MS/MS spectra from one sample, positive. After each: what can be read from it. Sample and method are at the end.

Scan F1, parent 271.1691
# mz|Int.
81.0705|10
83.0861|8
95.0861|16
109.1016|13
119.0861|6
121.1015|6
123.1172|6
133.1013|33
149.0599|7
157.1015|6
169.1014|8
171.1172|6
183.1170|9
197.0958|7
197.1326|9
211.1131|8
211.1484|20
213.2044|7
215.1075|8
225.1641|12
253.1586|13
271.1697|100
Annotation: Composition C18H23O2+; not identified further. Estimated probability 1.00. tR 10.5 min.
Peak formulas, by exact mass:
81.0705: C6H9+ loss of C12H14O2
83.0861: C6H11+ loss of C12H12O2
95.0861: C7H11+ loss of C11H12O2
109.1016: C8H13+ loss of C10H10O2
119.0861: C9H11+ loss of C9H12O2
121.1015: C9H13+ loss of C9H10O2
123.1172: C9H15+ loss of C9H8O2
133.1013: C10H13+ loss of C8H10O2
149.0599: C9H9O2+ loss of C9H14
157.1015: C12H13+ loss of C6H10O2
169.1014: C13H13+ loss of C5H10O2
171.1172: C13H15+ loss of C5H8O2
183.1170: C14H15+ loss of C4H8O2
197.1326: C15H17+ loss of C3H6O2
211.1131: C15H15O+ loss of C3H8O
211.1484: C16H19+ loss of C2H4O2
215.1075: C14H15O2+ loss of C4H8
225.1641: C17H21+ loss of CH2O2
253.1586: C18H21O+ loss of H2O
271.1697: C18H23O2+ (precursor)

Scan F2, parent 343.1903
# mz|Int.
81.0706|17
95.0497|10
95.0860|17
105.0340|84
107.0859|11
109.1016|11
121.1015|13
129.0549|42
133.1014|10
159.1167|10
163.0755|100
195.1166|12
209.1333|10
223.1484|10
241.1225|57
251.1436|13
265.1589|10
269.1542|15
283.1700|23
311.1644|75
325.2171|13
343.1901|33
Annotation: Composition C21H27O4+; not identified further. Estimated probability 0.99. tR 10.5 min.
Peak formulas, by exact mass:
81.0706: C6H9+
95.0497: C6H7O+
95.0860: C7H11+
105.0340: C7H5O+
107.0859: C8H11+
109.1016: C8H13+
121.1015: C9H13+
129.0549: C6H9O3+
133.1014: C10H13+
159.1167: C12H15+ loss of C9H12O4
163.0755: C10H11O2+ loss of C11H16O2
209.1333: C16H17+ loss of C5H10O4
223.1484: C17H19+ loss of C4H8O4
241.1225: C16H17O2+ loss of C5H10O2
251.1436: C18H19O+ loss of C3H8O3
265.1589: C19H21O+ loss of C2H6O3
269.1542: C18H21O2+ loss of C3H6O2
283.1700: C19H23O2+ loss of C2H4O2
311.1644: C20H23O3+ loss of CH4O
343.1901: C21H27O4+ (precursor)

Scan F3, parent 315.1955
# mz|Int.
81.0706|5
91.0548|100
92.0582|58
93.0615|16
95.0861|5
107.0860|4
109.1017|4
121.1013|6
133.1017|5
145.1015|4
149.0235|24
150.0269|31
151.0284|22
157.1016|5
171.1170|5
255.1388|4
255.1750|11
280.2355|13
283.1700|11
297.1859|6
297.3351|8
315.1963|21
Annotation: Composition C20H27O3+; not identified further. Estimated probability 0.98. tR 10.5 min.
Peak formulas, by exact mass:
81.0706: C6H9+
91.0548: C7H7+
95.0861: C7H11+
107.0860: C8H11+
109.1017: C8H13+
121.1013: C9H13+ loss of C11H14O3
133.1017: C10H13+ loss of C10H14O3
145.1015: C11H13+ loss of C9H14O3
149.0235: C8H5O3+ loss of C12H22
157.1016: C12H13+ loss of C8H14O3
171.1170: C13H15+ loss of C7H12O3
255.1388: C17H19O2+ loss of C3H8O
255.1750: C18H23O+ loss of C2H4O2
283.1700: C19H23O2+ loss of CH4O
297.1859: C20H25O2+ loss of H2O
315.1963: C20H27O3+ (precursor)

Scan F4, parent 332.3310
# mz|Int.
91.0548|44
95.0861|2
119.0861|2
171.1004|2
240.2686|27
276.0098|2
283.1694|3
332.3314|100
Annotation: [M]+ of C23H42N: Benzyl-dimethyl-tetradecylammonium, CCCCCCCCCCCCCC[N+](C)(C)Cc1ccccc1, or an isomer much like it. Estimated probability 0.91. tR 10.5 min.
Chance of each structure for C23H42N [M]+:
0.91 Benzyl-dimethyl-tetradecylammonium, CCCCCCCCCCCCCC[N+](C)(C)Cc1ccccc1
0.09 something else
Peak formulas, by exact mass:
91.0548: C7H7+
95.0861: C7H11+
119.0861: C9H11+
240.2686: C16H34N+ loss of C7H8
332.3314: C23H42N+ (precursor)

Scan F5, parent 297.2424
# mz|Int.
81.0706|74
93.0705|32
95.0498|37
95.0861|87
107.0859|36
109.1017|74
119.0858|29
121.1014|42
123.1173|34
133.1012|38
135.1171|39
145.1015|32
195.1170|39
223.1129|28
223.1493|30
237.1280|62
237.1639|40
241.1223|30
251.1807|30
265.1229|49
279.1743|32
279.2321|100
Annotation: Composition C18H33O3+; not identified further. Estimated probability 1.00. tR 10.5 min.
Peak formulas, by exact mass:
81.0706: C6H9+
93.0705: C7H9+
95.0498: C6H7O+
95.0861: C7H11+
107.0859: C8H11+ loss of C10H22O3
109.1017: C8H13+ loss of C10H20O3
119.0858: C9H11+ loss of C9H22O3
121.1014: C9H13+ loss of C9H20O3
123.1173: C9H15+ loss of C9H18O3
133.1012: C10H13+ loss of C8H20O3
135.1171: C10H15+ loss of C8H18O3
145.1015: C11H13+ loss of C7H20O3
279.2321: C18H31O2+ loss of H2O

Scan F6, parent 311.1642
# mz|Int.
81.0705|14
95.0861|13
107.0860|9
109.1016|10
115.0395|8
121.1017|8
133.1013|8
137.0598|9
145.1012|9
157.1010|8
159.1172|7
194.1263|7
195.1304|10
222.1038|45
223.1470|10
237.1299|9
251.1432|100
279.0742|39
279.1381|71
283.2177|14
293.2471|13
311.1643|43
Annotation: Composition C20H23O3+; not identified further. Possibly formed in the source. Estimated probability 0.99. tR 10.5 min.
Peak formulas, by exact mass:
81.0705: C6H9+
95.0861: C7H11+
107.0860: C8H11+
109.1016: C8H13+
115.0395: C5H7O3+ loss of C15H16
121.1017: C9H13+ loss of C11H10O3
133.1013: C10H13+ loss of C10H10O3
137.0598: C8H9O2+ loss of C12H14O
145.1012: C11H13+ loss of C9H10O3
157.1010: C12H13+ loss of C8H10O3
159.1172: C12H15+ loss of C8H8O3
251.1432: C18H19O+ loss of C2H4O2
279.1381: C19H19O2+ loss of CH4O
311.1643: C20H23O3+ (precursor)

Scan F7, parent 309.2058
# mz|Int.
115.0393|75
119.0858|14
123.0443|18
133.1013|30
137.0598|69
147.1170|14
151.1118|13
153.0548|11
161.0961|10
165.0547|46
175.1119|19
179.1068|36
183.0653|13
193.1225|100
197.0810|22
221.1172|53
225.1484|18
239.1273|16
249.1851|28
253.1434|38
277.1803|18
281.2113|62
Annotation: Composition C18H29O4+; not identified further. Estimated probability 1.00. tR 10.6 min.
Peak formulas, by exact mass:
115.0393: C5H7O3+ loss of C13H22O
119.0858: C9H11+ loss of C9H18O4
123.0443: C7H7O2+ loss of C11H22O2
133.1013: C10H13+ loss of C8H16O4
137.0598: C8H9O2+ loss of C10H20O2
147.1170: C11H15+ loss of C7H14O4
151.1118: C10H15O+ loss of C8H14O3
153.0548: C8H9O3+ loss of C10H20O
161.0961: C11H13O+ loss of C7H16O3
165.0547: C9H9O3+ loss of C9H20O
175.1119: C12H15O+ loss of C6H14O3
179.1068: C11H15O2+ loss of C7H14O2
183.0653: C9H11O4+ loss of C9H18
193.1225: C12H17O2+ loss of C6H12O2
197.0810: C10H13O4+ loss of C8H16
221.1172: C13H17O3+ loss of C5H12O
249.1851: C16H25O2+ loss of C2H4O2
253.1434: C14H21O4+ loss of C4H8
277.1803: C17H25O3+ loss of CH4O
281.2113: C17H29O3+ loss of CO

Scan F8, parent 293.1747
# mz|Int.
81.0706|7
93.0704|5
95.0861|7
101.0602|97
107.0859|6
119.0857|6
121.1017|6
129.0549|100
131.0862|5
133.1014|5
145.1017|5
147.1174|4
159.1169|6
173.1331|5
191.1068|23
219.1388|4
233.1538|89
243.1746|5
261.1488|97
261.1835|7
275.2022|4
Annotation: Likely formula C17H24O4 ([M+H]+, ion C17H25O4+). Estimated probability 0.98. tR 10.6 min.
Chance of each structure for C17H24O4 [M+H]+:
0.11 COC(=O)CCCC(=O)c1cc(C(C)C)c(OC)cc1C
0.06 methyl 5-(4-ethoxy-2,3,6-trimethylphenyl)-5-oxopentanoate, CCOc1cc(C)c(C(=O)CCCC(=O)OC)c(C)c1C
0.83 something else
Peak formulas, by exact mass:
81.0706: C6H9+
93.0704: C7H9+
95.0861: C7H11+ loss of C10H14O4
101.0602: C5H9O2+ loss of C12H16O2
107.0859: C8H11+ loss of C9H14O4
119.0857: C9H11+ loss of C8H14O4
121.1017: C9H13+ loss of C8H12O4
129.0549: C6H9O3+ loss of C11H16O
131.0862: C10H11+ loss of C7H14O4
133.1014: C10H13+ loss of C7H12O4
145.1017: C11H13+ loss of C6H12O4
147.1174: C11H15+ loss of C6H10O4
159.1169: C12H15+ loss of C5H10O4
173.1331: C13H17+ loss of C4H8O4
191.1068: C12H15O2+ loss of C5H10O2
219.1388: C14H19O2+ loss of C3H6O2
233.1538: C15H21O2+ loss of C2H4O2
261.1488: C16H21O3+ loss of CH4O

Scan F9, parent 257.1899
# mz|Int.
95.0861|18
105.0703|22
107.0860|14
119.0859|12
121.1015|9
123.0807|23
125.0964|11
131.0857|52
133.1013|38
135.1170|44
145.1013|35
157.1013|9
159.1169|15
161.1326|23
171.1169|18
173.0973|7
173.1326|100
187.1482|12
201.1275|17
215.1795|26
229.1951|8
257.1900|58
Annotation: Composition C18H25O+; not identified further. Estimated probability 1.00. tR 10.7 min.
Peak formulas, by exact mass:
95.0861: C7H11+ loss of C11H14O
105.0703: C8H9+ loss of C10H16O
107.0860: C8H11+ loss of C10H14O
119.0859: C9H11+ loss of C9H14O
121.1015: C9H13+ loss of C9H12O
123.0807: C8H11O+ loss of C10H14
125.0964: C8H13O+ loss of C10H12
131.0857: C10H11+ loss of C8H14O
133.1013: C10H13+ loss of C8H12O
135.1170: C10H15+ loss of C8H10O
145.1013: C11H13+ loss of C7H12O
157.1013: C12H13+ loss of C6H12O
159.1169: C12H15+ loss of C6H10O
161.1326: C12H17+ loss of C6H8O
171.1169: C13H15+ loss of C5H10O
173.0973: C12H13O+ loss of C6H12
173.1326: C13H17+ loss of C5H8O
187.1482: C14H19+ loss of C4H6O
201.1275: C14H17O+ loss of C4H8
215.1795: C16H23+ loss of C2H2O
229.1951: C17H25+ loss of CO
257.1900: C18H25O+ (precursor)

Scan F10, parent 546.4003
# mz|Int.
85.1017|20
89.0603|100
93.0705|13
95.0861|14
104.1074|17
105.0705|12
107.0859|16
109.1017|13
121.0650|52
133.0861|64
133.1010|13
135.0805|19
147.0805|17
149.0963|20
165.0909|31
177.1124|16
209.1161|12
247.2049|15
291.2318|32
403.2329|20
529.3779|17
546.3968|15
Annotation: Composition C29H56NO8+; not identified further. Estimated probability 1.00. tR 10.7 min.
Peak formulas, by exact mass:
85.1017: C6H13+
93.0705: C7H9+
95.0861: C7H11+
105.0705: C8H9+
107.0859: C8H11+
109.1017: C8H13+
121.0650: C8H9O+
133.1010: C10H13+
135.0805: C9H11O+
147.0805: C10H11O+
149.0963: C10H13O+
165.0909: C10H13O2+
291.2318: C19H31O2+
403.2329: C20H35O8+ loss of C9H21N
529.3779: C29H53O8+ loss of NH3
546.3968: C29H56NO8+ (precursor)

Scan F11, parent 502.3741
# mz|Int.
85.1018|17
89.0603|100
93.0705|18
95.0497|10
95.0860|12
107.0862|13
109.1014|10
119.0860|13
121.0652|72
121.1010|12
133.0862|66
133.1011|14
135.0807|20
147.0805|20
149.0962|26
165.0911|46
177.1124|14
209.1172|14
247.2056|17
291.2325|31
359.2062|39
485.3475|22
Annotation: Composition C27H52NO7+; not identified further. Estimated probability 1.00. tR 10.7 min.
Peak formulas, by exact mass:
85.1018: C6H13+
93.0705: C7H9+
95.0497: C6H7O+
95.0860: C7H11+
107.0862: C8H11+
109.1014: C8H13+
119.0860: C9H11+
121.0652: C8H9O+
121.1010: C9H13+
133.1011: C10H13+
135.0807: C9H11O+
147.0805: C10H11O+
149.0962: C10H13O+
165.0911: C10H13O2+
209.1172: C12H17O3+
247.2056: C17H27O+
485.3475: C27H49O7+ loss of NH3

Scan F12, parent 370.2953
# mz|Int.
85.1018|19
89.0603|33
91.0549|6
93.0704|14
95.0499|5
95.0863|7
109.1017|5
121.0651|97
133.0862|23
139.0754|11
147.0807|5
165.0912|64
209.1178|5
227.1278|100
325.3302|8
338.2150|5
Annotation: Likely formula C21H36O4 ([M+NH4]+, ion C21H40NO4+). Estimated probability 0.97. tR 10.7 min.
Chance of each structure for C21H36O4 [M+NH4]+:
0.29 CCCCCCC(C)(C)c1ccc(OCCOCCOCCO)cc1
0.71 something else
Peak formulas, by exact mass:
85.1018: C6H13+
91.0549: C7H7+
93.0704: C7H9+
95.0499: C6H7O+
95.0863: C7H11+
109.1017: C8H13+
121.0651: C8H9O+
139.0754: C8H11O2+
147.0807: C10H11O+
165.0912: C10H13O2+
227.1278: C12H19O4+ loss of C9H21N

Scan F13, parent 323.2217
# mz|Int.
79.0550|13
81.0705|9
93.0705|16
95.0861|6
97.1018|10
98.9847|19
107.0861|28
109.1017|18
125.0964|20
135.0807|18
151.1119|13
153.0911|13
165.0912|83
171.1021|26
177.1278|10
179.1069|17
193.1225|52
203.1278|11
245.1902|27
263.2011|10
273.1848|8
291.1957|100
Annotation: Likely formula C19H30O4 ([M+H]+, ion C19H31O4+). Estimated probability 0.97. tR 10.7 min.
Peak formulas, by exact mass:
79.0550: C6H7+
81.0705: C6H9+
93.0705: C7H9+
95.0861: C7H11+
97.1018: C7H13+
107.0861: C8H11+
109.1017: C8H13+
125.0964: C8H13O+ loss of C11H18O3
135.0807: C9H11O+ loss of C10H20O3
151.1119: C10H15O+ loss of C9H16O3
153.0911: C9H13O2+ loss of C10H18O2
165.0912: C10H13O2+ loss of C9H18O2
171.1021: C9H15O3+ loss of C10H16O
177.1278: C12H17O+ loss of C7H14O3
179.1069: C11H15O2+ loss of C8H16O2
193.1225: C12H17O2+ loss of C7H14O2
203.1278: C10H19O4+ loss of C9H12
245.1902: C17H25O+ loss of C2H6O3
263.2011: C17H27O2+ loss of C2H4O2
273.1848: C18H25O2+ loss of CH6O2
291.1957: C18H27O3+ loss of CH4O

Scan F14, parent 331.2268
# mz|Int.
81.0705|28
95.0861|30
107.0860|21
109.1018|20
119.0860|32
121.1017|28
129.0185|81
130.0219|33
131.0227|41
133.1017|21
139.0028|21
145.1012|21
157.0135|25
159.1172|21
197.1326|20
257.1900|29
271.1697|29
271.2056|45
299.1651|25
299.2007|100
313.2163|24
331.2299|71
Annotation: Composition C21H31O3+; not identified further. Estimated probability 0.99. tR 10.7 min.
Peak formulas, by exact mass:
81.0705: C6H9+
95.0861: C7H11+
107.0860: C8H11+
109.1018: C8H13+
119.0860: C9H11+
121.1017: C9H13+
133.1017: C10H13+ loss of C11H18O3
145.1012: C11H13+ loss of C10H18O3
159.1172: C12H15+ loss of C9H16O3
197.1326: C15H17+ loss of C6H14O3
257.1900: C18H25O+ loss of C3H6O2
271.1697: C18H23O2+ loss of C3H8O
271.2056: C19H27O+ loss of C2H4O2
299.2007: C20H27O2+ loss of CH4O
313.2163: C21H29O2+ loss of H2O
331.2299: C21H31O3+ (precursor)

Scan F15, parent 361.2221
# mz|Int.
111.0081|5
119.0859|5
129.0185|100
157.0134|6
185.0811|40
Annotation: [M+H]+ of C18H32O7: Tributyl citrate, CCCCOC(=O)CC(O)(CC(=O)OCCCC)C(=O)OCCCC, or an isomer much like it. Estimated probability 0.98. tR 10.8 min.
Chance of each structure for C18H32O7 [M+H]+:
0.29 Tributyl citrate, CCCCOC(=O)CC(O)(CC(=O)OCCCC)C(=O)OCCCC
0.04 tris(2-methylpropyl) 2-hydroxypropane-1,2,3-tricarboxylate, CC(C)COC(=O)CC(O)(CC(=O)OCC(C)C)C(=O)OCC(C)C
0.67 something else
Peak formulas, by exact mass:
111.0081: C5H3O3+
119.0859: C9H11+
129.0185: C5H5O4+
157.0134: C6H5O5+
185.0811: C9H13O4+ loss of C9H20O3

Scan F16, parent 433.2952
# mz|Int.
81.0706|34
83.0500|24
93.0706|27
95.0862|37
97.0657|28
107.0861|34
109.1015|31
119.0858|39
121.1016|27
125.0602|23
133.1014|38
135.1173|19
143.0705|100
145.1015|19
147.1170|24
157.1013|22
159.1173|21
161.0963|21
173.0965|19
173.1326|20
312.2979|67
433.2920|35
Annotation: Composition C26H41O5+; not identified further. Estimated probability 1.00. tR 10.8 min.
Peak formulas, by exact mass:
81.0706: C6H9+
83.0500: C5H7O+
93.0706: C7H9+
95.0862: C7H11+
97.0657: C6H9O+
107.0861: C8H11+
109.1015: C8H13+
119.0858: C9H11+
121.1016: C9H13+
125.0602: C7H9O2+
133.1014: C10H13+
135.1173: C10H15+
143.0705: C7H11O3+
145.1015: C11H13+
147.1170: C11H15+
157.1013: C12H13+
159.1173: C12H15+
161.0963: C11H13O+
173.0965: C12H13O+
173.1326: C13H17+
433.2920: C26H41O5+ (precursor)

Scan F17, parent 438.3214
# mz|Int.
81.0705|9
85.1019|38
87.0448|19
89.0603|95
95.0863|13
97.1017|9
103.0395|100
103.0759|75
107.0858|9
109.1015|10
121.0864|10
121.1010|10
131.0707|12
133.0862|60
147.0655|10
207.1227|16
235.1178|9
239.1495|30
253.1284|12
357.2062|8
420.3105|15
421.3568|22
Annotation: Composition C25H44NO5+; not identified further. Estimated probability 0.93. tR 10.8 min.
Peak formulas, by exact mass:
81.0705: C6H9+
85.1019: C6H13+
87.0448: C4H7O2+
95.0863: C7H11+
97.1017: C7H13+
103.0395: C4H7O3+
103.0759: C5H11O2+
107.0858: C8H11+
109.1015: C8H13+
121.0864: C5H13O3+
121.1010: C9H13+
131.0707: C6H11O3+
147.0655: C6H11O4+
207.1227: C9H19O5+

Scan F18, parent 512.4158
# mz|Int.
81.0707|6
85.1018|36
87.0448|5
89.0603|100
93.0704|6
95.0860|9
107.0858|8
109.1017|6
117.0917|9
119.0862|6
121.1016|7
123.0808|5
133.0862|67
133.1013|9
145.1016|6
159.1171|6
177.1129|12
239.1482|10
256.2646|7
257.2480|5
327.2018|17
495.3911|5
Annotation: Likely formula C26H54O8 ([M+NH4]+, ion C26H58NO8+). Estimated probability 0.94. tR 10.8 min.
Chance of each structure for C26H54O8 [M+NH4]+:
0.30 Dodecylheptaglycol, CCCCCCCCCCCCOCCOCCOCCOCCOCCOCCOCCO
0.70 something else
Peak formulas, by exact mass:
81.0707: C6H9+
85.1018: C6H13+
87.0448: C4H7O2+
89.0603: C4H9O2+
93.0704: C7H9+
95.0860: C7H11+
107.0858: C8H11+
109.1017: C8H13+
117.0917: C6H13O2+
119.0862: C9H11+
121.1016: C9H13+
123.0808: C8H11O+
133.0862: C6H13O3+
133.1013: C10H13+
145.1016: C11H13+
159.1171: C12H15+
177.1129: C8H17O4+
256.2646: C16H34NO+
257.2480: C16H33O2+
327.2018: C14H31O8+ loss of C12H27N
495.3911: C26H55O8+ loss of NH3

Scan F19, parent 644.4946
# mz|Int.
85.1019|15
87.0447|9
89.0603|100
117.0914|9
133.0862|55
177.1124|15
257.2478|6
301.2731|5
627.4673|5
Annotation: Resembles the [M+NH4]+ spectrum of Polidocanol (CCCCCCCCCCCCOCCOCCOCCOCCOCCOCCOCCOCCOCCO, m/z 600.4681); the precursor differs by +C2H4O. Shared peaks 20, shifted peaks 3. Likely C32H66O11, observed as [M+NH4]+. The link is tentative. tR 10.8 min.
Peak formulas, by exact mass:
85.1019: C6H13+
87.0447: C4H7O2+
89.0603: C4H9O2+
117.0914: C6H13O2+
133.0862: C6H13O3+
177.1124: C8H17O4+
257.2478: C16H33O2+

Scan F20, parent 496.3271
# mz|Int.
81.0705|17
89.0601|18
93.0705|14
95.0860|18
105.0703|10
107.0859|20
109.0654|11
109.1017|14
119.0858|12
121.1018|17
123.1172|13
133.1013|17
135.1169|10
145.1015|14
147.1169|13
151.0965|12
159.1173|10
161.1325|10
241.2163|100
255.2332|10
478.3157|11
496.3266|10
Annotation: Composition C27H46NO7+; not identified further. Estimated probability 0.91. tR 10.8 min.
Peak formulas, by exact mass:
81.0705: C6H9+
93.0705: C7H9+
95.0860: C7H11+
105.0703: C8H9+
107.0859: C8H11+
109.0654: C7H9O+
109.1017: C8H13+
119.0858: C9H11+
121.1018: C9H13+
123.1172: C9H15+
133.1013: C10H13+
135.1169: C10H15+
145.1015: C11H13+
147.1169: C11H15+
151.0965: C6H15O4+
159.1173: C12H15+
161.1325: C12H17+
241.2163: C15H29O2+
255.2332: C16H31O2+
496.3266: C27H46NO7+ (precursor)

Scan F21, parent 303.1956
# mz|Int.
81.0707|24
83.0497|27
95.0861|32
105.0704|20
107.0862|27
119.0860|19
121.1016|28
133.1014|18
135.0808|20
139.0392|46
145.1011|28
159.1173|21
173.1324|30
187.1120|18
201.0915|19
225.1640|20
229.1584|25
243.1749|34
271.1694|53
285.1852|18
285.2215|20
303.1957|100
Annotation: Composition C19H27O3+; not identified further. Estimated probability 1.00. tR 10.8 min.
Peak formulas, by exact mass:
81.0707: C6H9+
83.0497: C5H7O+
95.0861: C7H11+
105.0704: C8H9+ loss of C11H18O3
107.0862: C8H11+ loss of C11H16O3
119.0860: C9H11+ loss of C10H16O3
121.1016: C9H13+ loss of C10H14O3
133.1014: C10H13+ loss of C9H14O3
135.0808: C9H11O+ loss of C10H16O2
139.0392: C7H7O3+ loss of C12H20
145.1011: C11H13+ loss of C8H14O3
159.1173: C12H15+ loss of C7H12O3
173.1324: C13H17+ loss of C6H10O3
187.1120: C13H15O+ loss of C6H12O2
201.0915: C13H13O2+ loss of C6H14O
225.1640: C17H21+ loss of C2H6O3
243.1749: C17H23O+ loss of C2H4O2
271.1694: C18H23O2+ loss of CH4O
285.1852: C19H25O2+ loss of H2O
303.1957: C19H27O3+ (precursor)

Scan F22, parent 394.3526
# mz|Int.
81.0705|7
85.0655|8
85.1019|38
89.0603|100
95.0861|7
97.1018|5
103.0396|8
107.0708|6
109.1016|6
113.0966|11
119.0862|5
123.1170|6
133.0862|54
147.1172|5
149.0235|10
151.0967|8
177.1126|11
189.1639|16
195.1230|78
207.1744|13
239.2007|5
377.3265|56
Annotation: Likely formula C21H44O5 ([M+NH4]+, ion C21H48NO5+). Estimated probability 0.95. tR 10.8 min.
Chance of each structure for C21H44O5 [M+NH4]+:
0.39 2-[2-[2-(2-tridecoxyethoxy)ethoxy]ethoxy]ethanol, CCCCCCCCCCCCCOCCOCCOCCOCCO
0.11 2-[2-[2-[2-(11-methyldodecoxy)ethoxy]ethoxy]ethoxy]ethanol, CC(C)CCCCCCCCCCOCCOCCOCCOCCO
0.03 CCCCCCCCCC(C)CCOCCOCCOCCOCCO (in silico)
0.47 something else
Peak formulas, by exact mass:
81.0705: C6H9+
85.0655: C5H9O+
85.1019: C6H13+
95.0861: C7H11+
97.1018: C7H13+
103.0396: C4H7O3+
107.0708: C4H11O3+
109.1016: C8H13+
113.0966: C7H13O+
119.0862: C9H11+
123.1170: C9H15+
147.1172: C11H15+
151.0967: C6H15O4+
189.1639: C14H21+
195.1230: C8H19O5+ loss of C13H29N
207.1744: C14H23O+ loss of C7H25NO4
377.3265: C21H45O5+ loss of NH3

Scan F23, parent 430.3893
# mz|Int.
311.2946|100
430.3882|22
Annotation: Composition C25H52NO4+; not identified further. Estimated probability 0.93. tR 10.9 min.
Peak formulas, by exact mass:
311.2946: C20H39O2+ loss of C5H13NO2
430.3882: C25H52NO4+ (precursor)

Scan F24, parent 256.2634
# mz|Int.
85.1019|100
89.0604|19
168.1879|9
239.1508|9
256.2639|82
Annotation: Composition C16H34NO+; not identified further. Estimated probability 0.99. tR 10.9 min.
Peak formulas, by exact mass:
85.1019: C6H13+ loss of C10H21NO
256.2639: C16H34NO+ (precursor)

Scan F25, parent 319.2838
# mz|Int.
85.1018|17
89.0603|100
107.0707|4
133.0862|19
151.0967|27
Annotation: Level 3: C18H38O4 | [M+H]+ | Triethylene Glycol Monododecyl Ether or isomer | CCCCCCCCCCCCOCCOCCOCCO Branching and double-bond position are not determined by this spectrum. tR 10.9 min.
Peak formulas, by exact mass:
85.1018: C6H13+
107.0707: C4H11O3+
151.0967: C6H15O4+ loss of C12H24

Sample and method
Source given for the study: environmental samples
MS platform: Q Exactive
Study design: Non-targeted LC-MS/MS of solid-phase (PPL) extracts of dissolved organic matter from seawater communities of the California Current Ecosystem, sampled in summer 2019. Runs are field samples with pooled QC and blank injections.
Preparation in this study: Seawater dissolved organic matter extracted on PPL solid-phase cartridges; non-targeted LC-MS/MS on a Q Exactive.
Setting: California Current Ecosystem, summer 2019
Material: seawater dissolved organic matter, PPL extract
Extract: PPL solid-phase extraction
Dataset: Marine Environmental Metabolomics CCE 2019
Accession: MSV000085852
